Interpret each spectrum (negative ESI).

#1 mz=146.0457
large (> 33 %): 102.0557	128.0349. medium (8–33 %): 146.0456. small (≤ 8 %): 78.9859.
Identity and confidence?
Ion C5H8NO4-, likely [M-H]- of C5H9NO4; structure open. (p = 0.98). tR 6.4 min. CE 35.
Ranked candidates for C5H9NO4 [M-H]-: 21% glutamic acid, NC(CCC(=O)O)C(=O)O; 4% threo-beta-Methylaspartic acid, CC(C(=O)O)C(N)C(=O)O; 75% other
Fragment ions: 102.0557: C4H8NO2- (loss of CO2); 128.0349: C5H6NO3- (loss of H2O); 146.0456: C5H8NO4- precursor

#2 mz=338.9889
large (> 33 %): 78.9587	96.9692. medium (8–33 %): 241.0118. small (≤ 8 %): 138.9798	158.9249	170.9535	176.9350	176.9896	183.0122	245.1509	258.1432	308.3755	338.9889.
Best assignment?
Ion C6H13O12P2-, likely [M-H]- of C6H14O12P2; structure open. Likely class: Organooxygen compounds. (p = 0.99). tR 6.4 min. CE 35.
Ranked candidates for C6H14O12P2 [M-H]-: 30% Fosfructose, O=P(O)(O)OCC1OC(O)(COP(=O)(O)O)C(O)C1O; 14% 1,6-di-O-phosphono-fructose, O=C(COP(=O)(O)O)C(O)C(O)C(O)COP(=O)(O)O; 13% Fructose 2,6-bisphosphate, O=P(O)(O)OCC1OC(CO)(OP(=O)(O)O)C(O)C1O; 43% other
Fragment ions: 78.9587: O3P-; 96.9692: H2O4P-; 138.9798: C2H4O5P-; 241.0118: C6H10O8P- (loss of H3PO4); 338.9889: C6H13O12P2- precursor

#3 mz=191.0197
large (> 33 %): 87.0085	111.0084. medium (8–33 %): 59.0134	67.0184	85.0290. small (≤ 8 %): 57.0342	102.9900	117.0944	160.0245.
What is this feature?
Neutral formula C6H8O7 ([M-H]-); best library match Citric acid, SMILES O=C(O)CC(O)(CC(=O)O)C(=O)O. A positional isomer or stereoisomer could give the same spectrum. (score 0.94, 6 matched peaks). tR 6.6 min. CE 35.
Fragment ions: 57.0342: C3H5O-; 59.0134: C2H3O2- acetate or sugar cross-ring ion; 67.0184: C4H3O-; 85.0290: C4H5O2-; 87.0085: C3H3O3-; 111.0084: C5H3O3- (loss of CH4O4)

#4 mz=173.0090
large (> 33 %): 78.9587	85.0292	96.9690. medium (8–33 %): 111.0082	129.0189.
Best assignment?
Ion formula C6H5O6-; adduct and structure open. (p = 1.00). tR 6.3 min. CE 35.
Fragment ions: 85.0292: C4H5O2- (loss of C2O4); 111.0082: C5H3O3- (loss of CH2O3); 129.0189: C5H5O4- (loss of CO2)

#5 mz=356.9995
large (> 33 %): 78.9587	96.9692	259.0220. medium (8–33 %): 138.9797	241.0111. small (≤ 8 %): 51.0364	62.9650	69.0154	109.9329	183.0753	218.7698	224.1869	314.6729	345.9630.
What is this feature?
Ion formula C6H15O13P2-; adduct and structure open. (p = 0.99). tR 6.4 min. CE 35.
Fragment ions: 78.9587: O3P-; 96.9692: H2O4P-; 138.9797: C2H4O5P-; 259.0220: C6H12O9P- (loss of H3PO4)

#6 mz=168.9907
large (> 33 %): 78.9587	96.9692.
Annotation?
Ion formula C3H6O6P-; adduct and structure open. (p = 0.99). tR 6.3 min. CE 35.
Fragment ions: 78.9587: O3P- (loss of C3H6O3); 96.9692: H2O4P- (loss of C3H4O2)

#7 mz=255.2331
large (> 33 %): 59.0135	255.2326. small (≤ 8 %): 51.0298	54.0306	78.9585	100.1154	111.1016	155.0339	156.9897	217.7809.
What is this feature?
Ion C16H31O2-, likely [M-H]- of C16H32O2; structure open. (p = 0.95). tR 6.6 min. CE 35.
Ranked candidates for C16H32O2 [M-H]-: 45% Palmitic acid, CCCCCCCCCCCCCCCC(=O)O; 5% Tetradecyl acetate, CCCCCCCCCCCCCCOC(C)=O; 4% 3,13-dimethyltetradecanoic acid, CC(C)CCCCCCCCCC(C)CC(=O)O; 46% other
Fragment ions: 59.0135: C2H3O2-; 255.2326: C16H31O2- precursor

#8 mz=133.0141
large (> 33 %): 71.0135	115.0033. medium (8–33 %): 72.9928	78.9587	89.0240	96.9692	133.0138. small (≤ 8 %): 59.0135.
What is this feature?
Ion formula C4H5O5-; adduct and structure open. (p = 1.00). tR 6.4 min. CE 35.
Fragment ions: 59.0135: C2H3O2- (loss of C2H2O3); 71.0135: C3H3O2- (loss of CH2O3); 72.9928: C2HO3- (loss of C2H4O2); 89.0240: C3H5O3- (loss of CO2); 115.0033: C4H3O4- (loss of H2O); 133.0138: C4H5O5- precursor

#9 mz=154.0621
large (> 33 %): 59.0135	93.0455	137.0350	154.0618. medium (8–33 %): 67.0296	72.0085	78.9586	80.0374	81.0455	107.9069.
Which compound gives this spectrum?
Formula C6H9N3O2, ion [M-H]-. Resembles histidine (NC(Cc1cnc[nH]1)C(=O)O) but not peak for peak; possibly an isomer. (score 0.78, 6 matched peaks). tR 6.5 min. CE 35.
Fragment ions: 67.0296: C3H3N2- (loss of C3H5NO2); 72.0085: C2H2NO2- (loss of C4H6N2); 80.0374: C4H4N2-•; 81.0455: C4H5N2- (loss of C2H3NO2); 93.0455: C5H5N2- (loss of CH3NO2); 137.0350: C6H5N2O2- (loss of NH3); 154.0618: C6H8N3O2- precursor

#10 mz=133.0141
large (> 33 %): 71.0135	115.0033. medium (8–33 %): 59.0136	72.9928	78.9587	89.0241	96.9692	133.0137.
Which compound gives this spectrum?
Ion formula C4H5O5-; adduct and structure open. (p = 1.00). tR 6.6 min. CE 35.
Fragment ions: 59.0136: C2H3O2- (loss of C2H2O3); 71.0135: C3H3O2- (loss of CH2O3); 72.9928: C2HO3- (loss of C2H4O2); 89.0241: C3H5O3- (loss of CO2); 115.0033: C4H3O4- (loss of H2O); 133.0137: C4H5O5- precursor

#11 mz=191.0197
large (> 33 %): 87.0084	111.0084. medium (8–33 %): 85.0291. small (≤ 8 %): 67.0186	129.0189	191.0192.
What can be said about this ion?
Citric acid, O=C(O)CC(O)(CC(=O)O)C(=O)O; C6H8O7, [M-H]-. No standard was run. Likely class: Carboxylic acids and derivatives. (p = 0.94). tR 6.3 min. CE 35.
Ranked candidates for C6H8O7 [M-H]-: 94% Citric acid, O=C(O)CC(O)(CC(=O)O)C(=O)O; 6% other
Fragment ions: 67.0186: C4H3O-; 85.0291: C4H5O2-; 87.0084: C3H3O3-; 111.0084: C5H3O3- (loss of CH4O4); 129.0189: C5H5O4- (loss of CH2O3); 191.0192: C6H7O7- precursor

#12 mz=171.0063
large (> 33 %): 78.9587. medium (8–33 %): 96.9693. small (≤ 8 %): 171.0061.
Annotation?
Ion formula C3H8O6P-; adduct and structure open. (p = 1.00). tR 6.4 min. CE 35.
Fragment ions: 78.9587: O3P- (loss of C3H8O3); 96.9693: H2O4P- (loss of C3H6O2); 171.0061: C3H8O6P- precursor

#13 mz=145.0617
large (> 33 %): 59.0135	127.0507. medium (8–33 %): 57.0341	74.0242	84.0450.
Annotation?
Ion C5H9N2O3-, likely [M-H]- of C5H10N2O3; structure open. (p = 0.90). tR 6.4 min. CE 35.
Fragment ions: 57.0341: C3H5O- (loss of C2H4N2O2); 59.0135: C2H3O2- (loss of C3H6N2O); 74.0242: C2H4NO2- (loss of C3H5NO); 84.0450: C4H6NO- (loss of CH3NO2); 127.0507: C5H7N2O2- (loss of H2O)

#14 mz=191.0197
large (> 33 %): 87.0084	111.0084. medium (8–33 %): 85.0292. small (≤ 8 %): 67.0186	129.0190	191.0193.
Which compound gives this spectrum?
C6H8O7, seen as [M-H]-. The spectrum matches Citric acid, C(O)(CC(=O)O)(CC(=O)O)C(=O)O (MSI level 2). (Carboxylic acids and derivatives). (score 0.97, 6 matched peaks). tR 6.4 min. CE 35.
Fragment ions: 85.0292: C4H5O2-; 87.0084: C3H3O3-; 111.0084: C5H3O3- (loss of CH4O4); 129.0190: C5H5O4- (loss of CH2O3); 191.0193: C6H7O7- precursor

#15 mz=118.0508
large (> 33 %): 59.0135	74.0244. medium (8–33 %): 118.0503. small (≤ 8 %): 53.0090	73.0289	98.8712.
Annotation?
Ion C4H8NO3-, likely [M-H]- of C4H9NO3; structure open. Likely class: Carboxylic acids and derivatives. (p = 0.92). tR 6.3 min. CE 35.
Ranked candidates for C4H9NO3 [M-H]-: 43% threonine, CC(O)C(N)C(=O)O; 9% N-hydroxy-N-(2-hydroxyethyl)acetamide, CC(=O)N(O)CCO; 8% .gamma.-Amino-.beta.-hydroxybutyric acid, NCC(O)CC(=O)O; 8% N-ethoxy-N-hydroxyacetamide, CCON(O)C(C)=O; 5% N-hydroxy-N-(1-hydroxyethyl)acetamide, CC(=O)N(O)C(C)O; 27% other
Fragment ions: 59.0135: C2H3O2- (loss of C2H5NO); 73.0289: C3H5O2- (loss of CH3NO); 74.0244: C2H4NO2- (loss of C2H4O); 118.0503: C4H8NO3- precursor

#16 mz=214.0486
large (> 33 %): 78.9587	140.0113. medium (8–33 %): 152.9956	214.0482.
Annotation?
Ion formula C5H13NO6P-; adduct and structure open. Likely class: Glycerophospholipids. (p = 1.00). tR 6.4 min. CE 35.
Fragment ions: 78.9587: O3P-; 140.0113: C2H7NO4P- (loss of C3H6O2); 152.9956: C3H6O5P- (loss of C2H7NO); 214.0482: C5H13NO6P- precursor

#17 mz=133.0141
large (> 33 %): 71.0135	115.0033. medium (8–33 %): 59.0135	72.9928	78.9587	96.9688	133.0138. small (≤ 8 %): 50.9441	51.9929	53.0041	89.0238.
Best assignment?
C4H6O5, seen as [M-H]-. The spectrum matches Malic acid, C(O)(CC(=O)O)C(=O)O (MSI level 2). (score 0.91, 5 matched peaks). tR 6.7 min. CE 35.
Fragment ions: 59.0135: C2H3O2- acetate or sugar cross-ring ion; 71.0135: C3H3O2- (loss of CH2O3); 72.9928: C2HO3- (loss of C2H4O2); 89.0238: C3H5O3- (loss of CO2); 115.0033: C4H3O4- (loss of H2O); 133.0138: C4H5O5- precursor

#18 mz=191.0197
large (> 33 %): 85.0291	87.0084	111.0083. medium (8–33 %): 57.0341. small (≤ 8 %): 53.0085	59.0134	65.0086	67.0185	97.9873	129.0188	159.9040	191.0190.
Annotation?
Level 2: Citric acid | C6H8O7 | [M-H]- | O=C(O)CC(O)(CC(=O)O)C(=O)O. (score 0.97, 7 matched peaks). tR 6.5 min. CE 35.
Fragment ions: 57.0341: C3H5O-; 59.0134: C2H3O2- acetate or sugar cross-ring ion; 67.0185: C4H3O-; 85.0291: C4H5O2-; 87.0084: C3H3O3-; 111.0083: C5H3O3- (loss of CH4O4); 129.0188: C5H5O4- (loss of CH2O3); 191.0190: C6H7O7- precursor

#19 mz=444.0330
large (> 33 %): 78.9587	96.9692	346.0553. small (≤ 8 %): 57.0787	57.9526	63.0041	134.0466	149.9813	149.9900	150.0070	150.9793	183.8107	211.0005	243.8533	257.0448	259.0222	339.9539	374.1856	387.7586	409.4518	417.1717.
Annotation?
Best ion formula, uncertain: C10H16N5O11P2-. (p = 0.79). tR 6.3 min. CE 35.
Fragment ions: 78.9587: O3P-; 96.9692: H2O4P-; 134.0466: C5H4N5-; 150.9793: C3H4O5P-; 346.0553: C10H13N5O7P- (loss of H3PO4)

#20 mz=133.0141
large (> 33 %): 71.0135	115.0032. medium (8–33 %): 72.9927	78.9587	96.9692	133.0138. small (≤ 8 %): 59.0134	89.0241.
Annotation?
Ion formula C4H5O5-; adduct and structure open. (p = 1.00). tR 6.4 min. CE 35.
Fragment ions: 59.0134: C2H3O2- (loss of C2H2O3); 71.0135: C3H3O2- (loss of CH2O3); 72.9927: C2HO3- (loss of C2H4O2); 89.0241: C3H5O3- (loss of CO2); 115.0032: C4H3O4- (loss of H2O); 133.0138: C4H5O5- precursor

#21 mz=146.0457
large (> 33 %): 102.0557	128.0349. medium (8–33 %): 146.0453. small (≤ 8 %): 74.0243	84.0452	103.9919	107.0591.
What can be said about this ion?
glutamic acid, NC(CCC(=O)O)C(=O)O; C5H9NO4, [M-H]-. No standard was run. (p = 0.96). tR 6.3 min. CE 35.
Ranked candidates for C5H9NO4 [M-H]-: 96% glutamic acid, NC(CCC(=O)O)C(=O)O; 4% other
Fragment ions: 102.0557: C4H8NO2- (loss of CO2); 128.0349: C5H6NO3- (loss of H2O); 146.0453: C5H8NO4- precursor

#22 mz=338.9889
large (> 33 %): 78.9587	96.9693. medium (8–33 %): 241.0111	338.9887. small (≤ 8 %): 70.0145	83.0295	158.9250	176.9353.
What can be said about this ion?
Ion C6H13O12P2-, likely [M-H]- of C6H14O12P2; structure open. Likely class: Organooxygen compounds. (p = 0.99). tR 6.6 min. CE 35.
Ranked candidates for C6H14O12P2 [M-H]-: 30% Fosfructose, O=P(O)(O)OCC1OC(O)(COP(=O)(O)O)C(O)C1O; 14% 1,6-di-O-phosphono-fructose, O=C(COP(=O)(O)O)C(O)C(O)C(O)COP(=O)(O)O; 13% Fructose 2,6-bisphosphate, O=P(O)(O)OCC1OC(CO)(OP(=O)(O)O)C(O)C1O; 43% other
Fragment ions: 78.9587: O3P-; 96.9693: H2O4P-; 241.0111: C6H10O8P- (loss of H3PO4); 338.9887: C6H13O12P2- precursor

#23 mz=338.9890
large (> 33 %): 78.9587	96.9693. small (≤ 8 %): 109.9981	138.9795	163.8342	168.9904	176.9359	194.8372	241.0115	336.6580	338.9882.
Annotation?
Ion C6H13O12P2-, likely [M-H]- of C6H14O12P2; structure open. Likely class: Organooxygen compounds. (p = 0.99). tR 6.5 min. CE 35.
Ranked candidates for C6H14O12P2 [M-H]-: 30% Fosfructose, O=P(O)(O)OCC1OC(O)(COP(=O)(O)O)C(O)C1O; 14% 1,6-di-O-phosphono-fructose, O=C(COP(=O)(O)O)C(O)C(O)C(O)COP(=O)(O)O; 13% Fructose 2,6-bisphosphate, O=P(O)(O)OCC1OC(CO)(OP(=O)(O)O)C(O)C1O; 43% other
Fragment ions: 78.9587: O3P-; 96.9693: H2O4P-; 241.0115: C6H10O8P- (loss of H3PO4); 338.9882: C6H13O12P2- precursor

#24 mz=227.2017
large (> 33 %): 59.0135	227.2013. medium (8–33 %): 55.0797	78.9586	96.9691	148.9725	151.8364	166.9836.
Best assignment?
Ion C14H27O2-, likely [M-H]- of C14H28O2; structure open. (p = 0.95). tR 6.5 min. CE 35.
Ranked candidates for C14H28O2 [M-H]-: 47% Myristic acid, CCCCCCCCCCCCCC(=O)O; 53% other
Fragment ions: 59.0135: C2H3O2-; 227.2013: C14H27O2- precursor

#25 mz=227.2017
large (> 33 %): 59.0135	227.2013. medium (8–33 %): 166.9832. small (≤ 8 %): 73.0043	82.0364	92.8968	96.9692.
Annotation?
Ion C14H27O2-, likely [M-H]- of C14H28O2; structure open. (p = 0.92). tR 6.5 min. CE 35.
Ranked candidates for C14H28O2 [M-H]-: 46% Myristic acid, CCCCCCCCCCCCCC(=O)O; 54% other
Fragment ions: 59.0135: C2H3O2-; 227.2013: C14H27O2- precursor

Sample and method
Organism or sample type: Vibrio cholerae
Acquired on: Thermo Fusion Orbitrap
Run details: genotype: wild type; material: bacterial cells; method: hilic neg; strain: N16961 background; sample source: Bacterial origin
Study: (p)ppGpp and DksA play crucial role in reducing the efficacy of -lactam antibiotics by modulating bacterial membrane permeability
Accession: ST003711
